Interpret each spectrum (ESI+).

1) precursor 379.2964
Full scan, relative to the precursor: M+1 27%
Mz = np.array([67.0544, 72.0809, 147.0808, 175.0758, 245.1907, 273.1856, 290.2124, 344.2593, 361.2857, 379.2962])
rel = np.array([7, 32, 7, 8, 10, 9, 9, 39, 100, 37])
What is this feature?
Likely formula C22H38N2O3 ([M+H]+, ion C22H39N2O3+). Estimated probability 0.89. tR 304 s. CE 30.
Peak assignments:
  67.0544 C5H7+
  72.0809 C4H10N+
  147.0808 C10H11O+
  175.0758 C11H11O2+
  245.1907 C17H25O+
  290.2124 C18H28NO2+ loss of C4H11NO
  344.2593 C22H34NO2+ loss of H2O + NH3
  361.2857 C22H37N2O2+ loss of H2O
  379.2962 C22H39N2O3+ precursor

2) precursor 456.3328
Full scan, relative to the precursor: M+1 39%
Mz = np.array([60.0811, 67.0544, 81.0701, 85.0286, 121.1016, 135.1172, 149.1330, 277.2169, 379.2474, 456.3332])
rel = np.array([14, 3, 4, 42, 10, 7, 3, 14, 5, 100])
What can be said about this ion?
Level 3: CAR 18:2;O2 | C25H45NO6 | [M+H]+. The places of the oxygens and of any double bond are not determined. tR 305 s. CE 30.
Peak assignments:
  60.0811 C3H10N+
  67.0544 C5H7+
  81.0701 C6H9+
  85.0286 C4H5O2+
  121.1016 C9H13+
  135.1172 C10H15+
  149.1330 C11H17+
  277.2169 C18H29O2+
  456.3332 C25H46NO6+ precursor

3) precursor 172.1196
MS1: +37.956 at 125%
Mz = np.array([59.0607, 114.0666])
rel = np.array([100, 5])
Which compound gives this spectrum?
Composition C6H14N5O+; not identified further. Estimated probability 0.98. tR 305 s. CE 30.
Peak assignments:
  59.0607 C2H7N2+
  114.0666 C4H8N3O+ loss of C2H6N2

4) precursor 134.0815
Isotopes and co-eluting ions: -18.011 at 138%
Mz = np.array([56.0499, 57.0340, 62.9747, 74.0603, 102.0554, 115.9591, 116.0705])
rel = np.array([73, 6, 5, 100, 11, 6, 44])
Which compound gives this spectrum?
Likely formula C5H11NO3 ([M+H]+, ion C5H12NO3+). Likely class: Carboxylic acids and derivatives. Estimated probability 0.96. tR 305 s. CE 30.
Ranked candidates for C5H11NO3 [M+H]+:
  methyl (2S)-2-amino-4-hydroxybutanoate, COC(=O)C(N)CCO (in silico) 0.13
  methyl (2S,3S)-2-amino-3-hydroxybutanoate, COC(=O)C(N)C(C)O 0.05
  not listed 0.82
Peak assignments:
  56.0499 C3H6N+ loss of C2H6O3
  57.0340 C3H5O+ loss of C2H7NO2
  74.0603 C3H8NO+ loss of C2H4O2
  102.0554 C4H8NO2+ loss of CH4O
  116.0705 C5H10NO2+ loss of H2O

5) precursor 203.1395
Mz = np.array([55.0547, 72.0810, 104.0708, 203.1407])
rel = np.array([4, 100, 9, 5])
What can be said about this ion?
Composition C9H19N2O3+; not identified further. Likely class: Carboxylic acids and derivatives. Estimated probability 0.99. tR 306 s. CE 30.
Ranked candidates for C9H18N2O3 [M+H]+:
  COC(=O)C(C)NC(=O)C(N)C(C)C (in silico) 0.11
  methyl 2-[(2-amino-2-methylbutanoyl)-methylamino]acetate, CCC(C)(N)C(=O)N(C)CC(=O)OC 0.05
  ethyl 2-(2-aminopentanoylamino)acetate, CCCC(N)C(=O)NCC(=O)OCC 0.05
  not listed 0.79
Peak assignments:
  55.0547 C4H7+
  72.0810 C4H10N+
  104.0708 C4H10NO2+ loss of C5H9NO
  203.1407 C9H19N2O3+ precursor

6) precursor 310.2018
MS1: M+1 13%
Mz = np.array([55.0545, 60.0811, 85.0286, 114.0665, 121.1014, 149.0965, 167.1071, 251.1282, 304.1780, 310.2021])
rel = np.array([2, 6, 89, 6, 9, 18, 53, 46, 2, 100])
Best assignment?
Lipid: CAR 10:3 (C17H27NO4, [M+H]+). tR 307 s. CE 30.
Peak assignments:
  60.0811 C3H10N+
  85.0286 C4H5O2+
  121.1014 C9H13+
  149.0965 C10H13O+
  167.1071 C10H15O2+
  251.1282 C14H19O4+ loss of C3H9N
  310.2021 C17H28NO4+ precursor

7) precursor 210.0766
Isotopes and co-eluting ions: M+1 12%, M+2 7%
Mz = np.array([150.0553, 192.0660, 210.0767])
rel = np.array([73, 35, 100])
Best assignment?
Ion formula probably C10H12NO4+. May be an in-source fragment. Estimated probability 0.64. tR 309 s. CE 30.
Peak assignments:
  150.0553 C8H8NO2+ loss of C2H4O2
  192.0660 C10H10NO3+ loss of H2O
  210.0767 C10H12NO4+ precursor

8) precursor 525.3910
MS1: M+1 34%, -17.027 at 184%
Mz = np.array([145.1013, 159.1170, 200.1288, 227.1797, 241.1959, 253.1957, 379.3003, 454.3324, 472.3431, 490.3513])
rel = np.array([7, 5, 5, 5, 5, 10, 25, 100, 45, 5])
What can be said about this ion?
Level 3: related to the [M+NH4]+ ion of trihydroxycholestanoic acid, CC(CCCC(C)C1CCC2C3C(O)CC4CC(O)CCC4(C)C3CC(O)C12C)C(=O)O, with +C2H3NO (+57.0215 Da). That gives C29H49NO6 ([M+NH4]+). The scaffold is a hypothesis. tR 309 s. CE 30.
Peak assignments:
  145.1013 C11H13+
  159.1170 C12H15+
  227.1797 C17H23+
  241.1959 C18H25+
  253.1957 C19H25+
  379.3003 C27H39O+
  454.3324 C29H44NO3+ loss of H9NO3
  472.3431 C29H46NO4+ loss of 2 H2O + NH3

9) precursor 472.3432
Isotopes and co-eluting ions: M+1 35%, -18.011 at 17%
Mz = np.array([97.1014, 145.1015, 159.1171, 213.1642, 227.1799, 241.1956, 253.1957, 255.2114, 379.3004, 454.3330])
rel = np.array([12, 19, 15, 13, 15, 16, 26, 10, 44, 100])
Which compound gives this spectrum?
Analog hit: glycocholic acid | CC(CCC(=O)NCC(=O)O)C1CCC2C3C(O)CC4CC(O)CCC4(C)C3CC(O)C12C | [M+H-2H2O]+ | delta +42.0470 | +C3H6. Ion formula C29H46NO4+. The scaffold is a hypothesis. Co-elutes with scan 8, which gives this ion as a fragment: possibly formed in the source. tR 309 s. CE 30.
Peak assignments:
  145.1015 C11H13+
  159.1171 C12H15+
  213.1642 C16H21+
  227.1799 C17H23+
  241.1956 C18H25+
  253.1957 C19H25+
  255.2114 C19H27+
  379.3004 C27H39O+ loss of C2H7NO3
  454.3330 C29H44NO3+ loss of H2O

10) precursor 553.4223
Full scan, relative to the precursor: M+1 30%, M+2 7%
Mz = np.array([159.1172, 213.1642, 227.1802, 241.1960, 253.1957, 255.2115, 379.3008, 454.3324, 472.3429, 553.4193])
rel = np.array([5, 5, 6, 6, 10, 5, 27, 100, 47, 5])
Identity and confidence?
Likely formula C31H53NO6 ([M+NH4]+, ion C31H57N2O6+). Likely class: Steroids and steroid derivatives. Estimated probability 0.95. tR 309 s. CE 30.
Peak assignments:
  159.1172 C12H15+
  213.1642 C16H21+
  227.1802 C17H23+
  241.1960 C18H25+
  253.1957 C19H25+
  255.2115 C19H27+
  454.3324 C29H44NO3+ loss of C2H13NO3
  472.3429 C29H46NO4+ loss of C2H11NO2
  553.4193 C31H57N2O6+ precursor

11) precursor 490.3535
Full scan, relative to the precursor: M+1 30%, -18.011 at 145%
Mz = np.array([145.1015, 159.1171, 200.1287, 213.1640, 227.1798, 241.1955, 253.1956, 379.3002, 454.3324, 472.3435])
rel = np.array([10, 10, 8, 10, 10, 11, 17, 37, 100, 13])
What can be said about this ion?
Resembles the [M+H-H2O]+ spectrum of glycocholic acid (CC(CCC(=O)NCC(=O)O)C1CCC2C3C(O)CC4CC(O)CCC4(C)C3CC(O)C12C, m/z 448.3057); the precursor differs by +C3H6. Ion formula C29H48NO5+. Treat the relationship as a lead only. tR 309 s. CE 30.
Peak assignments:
  145.1015 C11H13+
  159.1171 C12H15+
  200.1287 C10H18NO3+
  213.1640 C16H21+
  227.1798 C17H23+
  241.1955 C18H25+
  253.1956 C19H25+
  379.3002 C27H39O+
  454.3324 C29H44NO3+ loss of 2 H2O
  472.3435 C29H46NO4+ loss of H2O

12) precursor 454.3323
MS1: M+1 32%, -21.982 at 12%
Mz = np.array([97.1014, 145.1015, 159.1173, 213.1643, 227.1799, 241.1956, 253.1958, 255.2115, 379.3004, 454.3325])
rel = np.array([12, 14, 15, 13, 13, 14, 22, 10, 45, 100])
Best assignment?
Composition C29H44NO3+; not identified further. Likely class: Steroids and steroid derivatives. Estimated probability 0.92. tR 310 s. CE 30.
Peak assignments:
  97.1014 C7H13+
  145.1015 C11H13+
  159.1173 C12H15+
  213.1643 C16H21+
  227.1799 C17H23+
  241.1956 C18H25+
  253.1958 C19H25+
  255.2115 C19H27+
  379.3004 C27H39O+ loss of C2H5NO2
  454.3325 C29H44NO3+ precursor

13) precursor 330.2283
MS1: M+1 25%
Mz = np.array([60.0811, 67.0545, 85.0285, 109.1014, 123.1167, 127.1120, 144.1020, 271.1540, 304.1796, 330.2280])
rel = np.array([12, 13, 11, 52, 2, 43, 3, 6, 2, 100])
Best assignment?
Likely formula C17H31NO5 ([M+H]+, ion C17H32NO5+). Estimated probability 0.90. tR 310 s. CE 30.
Peak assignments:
  60.0811 C3H10N+
  67.0545 C5H7+
  85.0285 C4H5O2+
  109.1014 C8H13+
  123.1167 C9H15+
  127.1120 C8H15O+
  144.1020 C7H14NO2+
  271.1540 C14H23O5+ loss of C3H9N
  330.2280 C17H32NO5+ precursor

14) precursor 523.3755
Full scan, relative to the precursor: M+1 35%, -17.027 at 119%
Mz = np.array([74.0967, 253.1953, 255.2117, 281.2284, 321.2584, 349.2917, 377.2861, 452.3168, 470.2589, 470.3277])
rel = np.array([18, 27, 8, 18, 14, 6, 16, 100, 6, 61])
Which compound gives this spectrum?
Likely formula C29H47NO6 ([M+NH4]+, ion C29H51N2O6+). Likely class: Steroids and steroid derivatives. Estimated probability 0.95. tR 312 s. CE 30.
Peak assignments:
  74.0967 C4H12N+
  253.1953 C19H25+
  255.2117 C19H27+
  452.3168 C29H42NO3+ loss of H9NO3
  470.3277 C29H44NO4+ loss of 2 H2O + NH3

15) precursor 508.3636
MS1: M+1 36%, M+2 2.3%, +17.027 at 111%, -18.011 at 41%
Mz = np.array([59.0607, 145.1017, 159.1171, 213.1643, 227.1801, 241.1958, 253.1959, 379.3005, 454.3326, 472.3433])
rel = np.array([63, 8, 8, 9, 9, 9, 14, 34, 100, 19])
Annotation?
Likely formula C29H49NO6 ([M+H]+, ion C29H50NO6+). Likely class: Steroids and steroid derivatives. Estimated probability 0.98. tR 312 s. CE 30.
Ranked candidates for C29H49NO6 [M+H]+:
  CC(CCCC(C)C1CCC2C3C(O)CC4CC(O)CCC4(C)C3CC(O)C12C)C(=O)NCC(=O)O (in silico) 0.12
  not listed 0.88
Peak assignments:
  145.1017 C11H13+
  159.1171 C12H15+
  213.1643 C16H21+
  227.1801 C17H23+
  241.1958 C18H25+
  253.1959 C19H25+
  379.3005 C27H39O+
  454.3326 C29H44NO3+ loss of 3 H2O
  472.3433 C29H46NO4+ loss of 2 H2O

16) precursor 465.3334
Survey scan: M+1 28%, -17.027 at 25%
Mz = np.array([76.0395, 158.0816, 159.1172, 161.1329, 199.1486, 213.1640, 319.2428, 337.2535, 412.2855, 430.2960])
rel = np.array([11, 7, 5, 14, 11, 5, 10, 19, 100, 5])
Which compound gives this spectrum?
Composition C26H45N2O5+; not identified further. Likely class: Steroids and steroid derivatives. Estimated probability 0.99. tR 313 s. CE 30.
Ranked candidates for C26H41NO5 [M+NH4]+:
  CC(CCC(=O)NCC(=O)O)C1CCC2C3C(O)C=C4CC(O)CCC4(C)C3CCC12C 0.37
  not listed 0.63
Peak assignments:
  76.0395 C2H6NO2+
  158.0816 C7H12NO3+
  159.1172 C12H15+
  161.1329 C12H17+
  199.1486 C15H19+
  213.1640 C16H21+
  319.2428 C24H31+
  337.2535 C24H33O+
  412.2855 C26H38NO3+ loss of 2 H2O + NH3
  430.2960 C26H40NO4+ loss of H2O + NH3

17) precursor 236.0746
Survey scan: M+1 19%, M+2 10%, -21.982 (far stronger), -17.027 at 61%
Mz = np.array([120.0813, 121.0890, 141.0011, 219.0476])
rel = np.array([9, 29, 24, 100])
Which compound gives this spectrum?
Composition C12H14NO2S+; not identified further. Estimated probability 0.99. tR 315 s. CE 30.
Peak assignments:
  120.0813 C8H10N+
  121.0890 C8H11N+•
  141.0011 C6H5O2S+ loss of C6H9N
  219.0476 C12H11O2S+ loss of NH3

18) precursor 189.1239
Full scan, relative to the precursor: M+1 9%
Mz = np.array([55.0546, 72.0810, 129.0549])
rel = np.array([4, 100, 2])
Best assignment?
Composition C8H17N2O3+; not identified further. Likely class: Carboxylic acids and derivatives. Estimated probability 0.99. tR 315 s. CE 30.
Ranked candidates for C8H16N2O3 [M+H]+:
  Val-L-Ala, CC(NC(=O)C(N)C(C)C)C(=O)O 0.13
  Ala-Val, CC(N)C(=O)NC(C(=O)O)C(C)C 0.05
  not listed 0.82
Peak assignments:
  55.0546 C4H7+
  72.0810 C4H10N+

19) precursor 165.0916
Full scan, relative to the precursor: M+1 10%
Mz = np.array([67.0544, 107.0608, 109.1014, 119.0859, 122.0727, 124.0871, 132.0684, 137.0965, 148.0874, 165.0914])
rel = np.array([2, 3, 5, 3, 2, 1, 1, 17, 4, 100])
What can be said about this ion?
Composition C10H13O2+; not identified further. May be an in-source fragment. Estimated probability 1.00. tR 315 s. CE 30.
Peak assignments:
  67.0544 C5H7+ loss of C5H6O2
  109.1014 C8H13+ loss of C2O2
  119.0859 C9H11+ loss of CH2O2
  137.0965 C9H13O+ loss of CO
  165.0914 C10H13O2+ precursor

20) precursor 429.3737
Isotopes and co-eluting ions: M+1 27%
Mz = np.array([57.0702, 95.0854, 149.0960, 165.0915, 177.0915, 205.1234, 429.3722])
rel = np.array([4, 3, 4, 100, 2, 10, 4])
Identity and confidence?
Composition C29H49O2+; not identified further. Estimated probability 0.98. tR 316 s. CE 30.
Peak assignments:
  165.0915 C10H13O2+
  205.1234 C13H17O2+
  429.3722 C29H49O2+ precursor

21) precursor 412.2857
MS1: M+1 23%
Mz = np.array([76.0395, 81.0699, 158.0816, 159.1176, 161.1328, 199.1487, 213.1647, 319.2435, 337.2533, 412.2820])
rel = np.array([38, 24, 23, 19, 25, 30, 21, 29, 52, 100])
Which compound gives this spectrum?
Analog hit: Glycoursodeoxycholic acid | CC(CCC(=O)NCC(=O)O)C1CCC2C3C(O)CC4CC(O)CCC4(C)C3CCC12C | [M+H-2H2O]+ | delta -2.0157 | -H2. Ion formula C26H38NO3+. Treat the relationship as a lead only. Possibly an in-source product of scan 16. tR 316 s. CE 30.
Peak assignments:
  76.0395 C2H6NO2+
  81.0699 C6H9+
  158.0816 C7H12NO3+
  159.1176 C12H15+
  161.1328 C12H17+
  199.1487 C15H19+
  213.1647 C16H21+
  319.2435 C24H31+ loss of C2H7NO3
  337.2533 C24H33O+ loss of C2H5NO2
  412.2820 C26H38NO3+ precursor

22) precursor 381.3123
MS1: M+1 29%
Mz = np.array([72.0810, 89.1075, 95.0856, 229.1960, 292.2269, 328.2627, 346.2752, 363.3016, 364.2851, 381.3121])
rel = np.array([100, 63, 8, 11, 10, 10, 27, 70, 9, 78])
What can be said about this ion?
Likely formula C22H40N2O3 ([M+H]+, ion C22H41N2O3+). Estimated probability 0.82. tR 319 s. CE 30.
Ranked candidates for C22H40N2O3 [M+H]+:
  CCCCCC(O)C=CC1CCC(=O)C1CCCCC(=O)NCCCCN (in silico) 0.11
  not listed 0.89
Peak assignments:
  72.0810 C4H10N+
  89.1075 C4H13N2+
  95.0856 C7H11+
  292.2269 C18H30NO2+ loss of C4H11NO
  346.2752 C22H36NO2+ loss of H2O + NH3
  363.3016 C22H39N2O2+ loss of H2O
  364.2851 C22H38NO3+ loss of NH3
  381.3121 C22H41N2O3+ precursor

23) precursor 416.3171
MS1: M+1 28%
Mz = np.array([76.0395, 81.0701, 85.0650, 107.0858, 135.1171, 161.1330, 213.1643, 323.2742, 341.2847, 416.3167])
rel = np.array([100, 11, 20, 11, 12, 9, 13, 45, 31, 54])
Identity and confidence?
Composition C26H42NO3+; not identified further. Estimated probability 1.00. tR 320 s. CE 30.
Peak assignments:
  76.0395 C2H6NO2+
  81.0701 C6H9+
  85.0650 C5H9O+
  107.0858 C8H11+
  135.1171 C10H15+
  161.1330 C12H17+
  213.1643 C16H21+
  323.2742 C24H35+ loss of C2H7NO3
  341.2847 C24H37O+ loss of C2H5NO2
  416.3167 C26H42NO3+ precursor

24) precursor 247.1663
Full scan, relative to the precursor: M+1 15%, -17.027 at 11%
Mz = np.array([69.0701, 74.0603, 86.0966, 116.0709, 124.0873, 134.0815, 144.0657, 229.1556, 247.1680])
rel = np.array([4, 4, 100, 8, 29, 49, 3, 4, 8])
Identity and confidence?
Likely formula C11H22N2O4 ([M+H]+, ion C11H23N2O4+). Likely class: Carboxylic acids and derivatives. Estimated probability 0.99. tR 320 s. CE 30.
Ranked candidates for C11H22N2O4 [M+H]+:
  CCC(C)C(N)C(=O)NC(C(=O)OC)C(C)O (in silico) 0.10
  not listed 0.90
Peak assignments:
  69.0701 C5H9+
  86.0966 C5H12N+
  116.0709 C5H10NO2+
  134.0815 C5H12NO3+
  229.1556 C11H21N2O3+ loss of H2O
  247.1680 C11H23N2O4+ precursor

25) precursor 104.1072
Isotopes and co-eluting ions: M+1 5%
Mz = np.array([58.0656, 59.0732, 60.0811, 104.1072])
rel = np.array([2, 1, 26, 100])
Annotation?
Composition C5H14NO+; not identified further. Likely class: Organonitrogen compounds. May be an in-source fragment. Estimated probability 1.00. tR 321 s. CE 30.
Peak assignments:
  58.0656 C3H8N+ loss of C2H6O
  60.0811 C3H10N+ loss of C2H4O
  104.1072 C5H14NO+ precursor

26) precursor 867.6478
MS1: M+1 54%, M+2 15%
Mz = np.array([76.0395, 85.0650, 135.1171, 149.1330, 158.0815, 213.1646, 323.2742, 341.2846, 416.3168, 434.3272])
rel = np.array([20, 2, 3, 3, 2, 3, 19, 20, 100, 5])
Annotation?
Composition C52H87N2O8+; not identified further. Estimated probability 1.00. tR 322 s. CE 30.
Peak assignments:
  76.0395 C2H6NO2+
  323.2742 C24H35+
  341.2846 C24H37O+
  416.3168 C26H42NO3+
  434.3272 C26H44NO4+

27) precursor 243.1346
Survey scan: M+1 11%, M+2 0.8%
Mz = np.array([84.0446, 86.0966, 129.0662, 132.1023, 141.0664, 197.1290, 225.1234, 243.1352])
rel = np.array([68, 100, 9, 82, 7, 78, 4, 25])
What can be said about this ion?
Composition C11H19N2O4+; not identified further. Likely class: Carboxylic acids and derivatives. Estimated probability 1.00. tR 325 s. CE 30.
Peak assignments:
  84.0446 C4H6NO+
  86.0966 C5H12N+
  129.0662 C5H9N2O2+
  132.1023 C6H14NO2+
  141.0664 C6H9N2O2+
  197.1290 C10H17N2O2+ loss of CH2O2
  225.1234 C11H17N2O3+ loss of H2O
  243.1352 C11H19N2O4+ precursor

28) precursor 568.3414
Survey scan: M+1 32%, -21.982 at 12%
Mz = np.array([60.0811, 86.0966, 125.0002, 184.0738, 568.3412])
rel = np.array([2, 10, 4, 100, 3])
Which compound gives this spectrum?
Composition C30H51NO7P+; not identified further. Likely class: Glycerophospholipids. Estimated probability 0.98. tR 325 s. CE 30.
Peak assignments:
  86.0966 C5H12N+
  125.0002 C2H6O4P+
  184.0738 C5H15NO4P+
  568.3412 C30H51NO7P+ precursor

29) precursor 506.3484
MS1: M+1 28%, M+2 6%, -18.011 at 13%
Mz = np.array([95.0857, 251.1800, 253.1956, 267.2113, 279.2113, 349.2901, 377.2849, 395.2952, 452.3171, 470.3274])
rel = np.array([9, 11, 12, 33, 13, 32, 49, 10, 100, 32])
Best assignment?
Composition C29H48NO6+; not identified further. Likely class: Steroids and steroid derivatives. Estimated probability 0.99. tR 325 s. CE 30.
Peak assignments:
  95.0857 C7H11+
  251.1800 C19H23+
  253.1956 C19H25+
  267.2113 C20H27+
  349.2901 C26H37+
  377.2849 C27H37O+
  395.2952 C27H39O2+
  452.3171 C29H42NO3+ loss of 3 H2O
  470.3274 C29H44NO4+ loss of 2 H2O

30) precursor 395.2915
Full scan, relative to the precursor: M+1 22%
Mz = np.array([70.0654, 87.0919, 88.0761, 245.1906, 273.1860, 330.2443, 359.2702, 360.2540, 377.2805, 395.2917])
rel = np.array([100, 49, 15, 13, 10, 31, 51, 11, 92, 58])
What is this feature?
Likely formula C22H38N2O4 ([M+H]+, ion C22H39N2O4+). Estimated probability 0.84. tR 326 s. CE 30.
Peak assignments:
  70.0654 C4H8N+
  87.0919 C4H11N2+
  88.0761 C4H10NO+
  245.1906 C17H25O+
  330.2443 C21H32NO2+ loss of CH7NO2
  359.2702 C22H35N2O2+ loss of 2 H2O
  360.2540 C22H34NO3+ loss of H2O + NH3
  377.2805 C22H37N2O3+ loss of H2O
  395.2917 C22H39N2O4+ precursor

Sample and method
Source: Homo sapiens
MS platform: Thermo Q Exactive Plus Orbitrap
Material: jejunum lumen supernatant
Method: HILIC, positive mode
Time: time point 16
This injection: factor: Time point 16
Study: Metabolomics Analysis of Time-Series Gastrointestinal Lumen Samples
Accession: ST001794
